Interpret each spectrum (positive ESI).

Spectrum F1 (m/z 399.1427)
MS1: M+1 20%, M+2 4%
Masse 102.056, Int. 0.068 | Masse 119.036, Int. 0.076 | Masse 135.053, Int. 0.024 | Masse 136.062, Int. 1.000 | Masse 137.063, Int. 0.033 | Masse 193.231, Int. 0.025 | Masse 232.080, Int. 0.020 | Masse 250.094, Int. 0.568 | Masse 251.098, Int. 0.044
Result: The ion is C15H23N6O5S+. Likely class: 5'-deoxyribonucleosides. Retention 13.1 min. Collision energy 15.
Fragment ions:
102.056 C4H8NO2+
136.062 C5H6N5+
250.094 C10H12N5O3+ (loss of C5H11NO2S)

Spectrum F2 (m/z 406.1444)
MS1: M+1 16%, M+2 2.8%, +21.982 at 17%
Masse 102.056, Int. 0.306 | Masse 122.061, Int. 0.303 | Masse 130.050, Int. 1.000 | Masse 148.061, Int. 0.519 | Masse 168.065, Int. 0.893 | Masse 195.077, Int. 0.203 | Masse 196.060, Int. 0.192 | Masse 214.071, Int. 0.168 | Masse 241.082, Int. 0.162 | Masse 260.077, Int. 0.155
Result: Likely formula C15H23N3O10 ([M+H]+, ion C15H24N3O10+). Likely class: Carboxylic acids and derivatives. Retention 12.1 min. Collision energy 15.
Fragment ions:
102.056 C4H8NO2+
122.061 C7H8NO+
130.050 C5H8NO3+
148.061 C5H10NO4+
168.065 C8H10NO3+
195.077 C9H11N2O3+
196.060 C9H10NO4+
214.071 C9H12NO5+ (loss of C6H12N2O5)
241.082 C10H13N2O5+ (loss of C5H11NO5)
260.077 C10H14NO7+ (loss of C5H10N2O3)
Chance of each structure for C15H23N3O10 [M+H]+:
H-gamma-Glu-gamma-Glu-Glu-OH, NC(CCC(=O)NC(CCC(=O)NC(CCC(=O)O)C(=O)O)C(=O)O)C(=O)O, p=0.44
H-Glu-Glu-Glu-OH, NC(CCC(=O)O)C(=O)NC(CCC(=O)O)C(=O)NC(CCC(=O)O)C(=O)O, p=0.03
something else, p=0.53

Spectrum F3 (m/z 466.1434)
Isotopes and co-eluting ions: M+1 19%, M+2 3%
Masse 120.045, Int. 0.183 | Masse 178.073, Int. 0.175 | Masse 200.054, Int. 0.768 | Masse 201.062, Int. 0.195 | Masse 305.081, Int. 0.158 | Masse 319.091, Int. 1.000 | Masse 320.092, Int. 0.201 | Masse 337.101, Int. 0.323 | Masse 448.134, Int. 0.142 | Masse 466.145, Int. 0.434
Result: Likely formula C19H21N7O6 ([M+Na]+, ion C19H21N7NaO6+). Likely class: Carboxylic acids and derivatives. Retention 11.1 min. Collision energy 15.
Fragment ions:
120.045 C7H6NO+
178.073 C7H8N5O+
201.062 C6H9N4O4+
337.101 C14H14N6NaO3+ (loss of C5H7NO3)
448.134 C19H19N7NaO5+ (loss of H2O)
466.145 C19H21N7NaO6+ precursor
Chance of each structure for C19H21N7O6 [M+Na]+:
Dihydrofolic acid, Nc1nc(=O)c2c([nH]1)NCC(CNc1ccc(C(=O)NC(CCC(=O)O)C(=O)O)cc1)=N2, p=0.45
something else, p=0.55

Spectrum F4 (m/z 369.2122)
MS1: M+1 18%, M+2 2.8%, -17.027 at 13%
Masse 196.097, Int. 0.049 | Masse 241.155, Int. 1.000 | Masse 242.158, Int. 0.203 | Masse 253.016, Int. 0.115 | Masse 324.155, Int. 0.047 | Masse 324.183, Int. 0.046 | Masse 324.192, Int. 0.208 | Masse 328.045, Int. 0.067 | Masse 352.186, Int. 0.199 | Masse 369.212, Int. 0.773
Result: Likely formula C17H28N4O5 ([M+H]+, ion C17H29N4O5+). Retention 11.0 min. Collision energy 15.
Fragment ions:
196.097 C10H14NO3+ (loss of C7H15N3O2)
241.155 C12H21N2O3+ (loss of C5H8N2O2)
324.155 C15H22N3O5+ (loss of C2H7N)
324.192 C16H26N3O4+ (loss of CH3NO)
352.186 C17H26N3O5+ (loss of NH3)
369.212 C17H29N4O5+ precursor

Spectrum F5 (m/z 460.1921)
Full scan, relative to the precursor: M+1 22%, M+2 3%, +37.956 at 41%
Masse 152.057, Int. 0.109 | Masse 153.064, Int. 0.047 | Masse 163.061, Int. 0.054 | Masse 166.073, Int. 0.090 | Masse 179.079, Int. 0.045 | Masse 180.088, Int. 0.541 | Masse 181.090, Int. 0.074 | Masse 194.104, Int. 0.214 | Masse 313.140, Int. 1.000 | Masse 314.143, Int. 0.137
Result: C20H25N7O6, seen as [M+H]+; assigned to 5-methyltetrahydrofolic acid, CN1c2c(nc(N)[nH]c2=O)NCC1CNc1ccc(C(=O)NC(CCC(=O)O)C(=O)O)cc1. Likely class: Pteridines and derivatives. Retention 10.6 min. Collision energy 15.
Fragment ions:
166.073 C6H8N5O+
180.088 C7H10N5O+ (piece *C1CNc2nc(N)[nH]c(=O)c2N1C)
194.104 C8H12N5O+ (piece *CC1CNc2nc(N)[nH]c(=O)c2N1C)
Chance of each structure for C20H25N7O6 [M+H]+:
5-methyltetrahydrofolic acid, CN1c2c(nc(N)[nH]c2=O)NCC1CNc1ccc(C(=O)NC(CCC(=O)O)C(=O)O)cc1, p=0.93
something else, p=0.07

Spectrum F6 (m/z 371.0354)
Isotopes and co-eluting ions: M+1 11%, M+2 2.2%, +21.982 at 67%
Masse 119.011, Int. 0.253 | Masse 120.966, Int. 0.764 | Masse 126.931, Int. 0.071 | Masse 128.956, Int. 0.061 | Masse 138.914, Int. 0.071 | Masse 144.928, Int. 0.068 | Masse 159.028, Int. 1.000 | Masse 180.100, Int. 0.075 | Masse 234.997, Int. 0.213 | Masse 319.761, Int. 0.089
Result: The ion is C10H13N4NaO8P+. Retention 11.6 min. Collision energy 15.
Fragment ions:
119.011 C5H4NaO2+
159.028 C5H4N4NaO+

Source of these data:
Acquired on: Waters SYNAPT G2-S
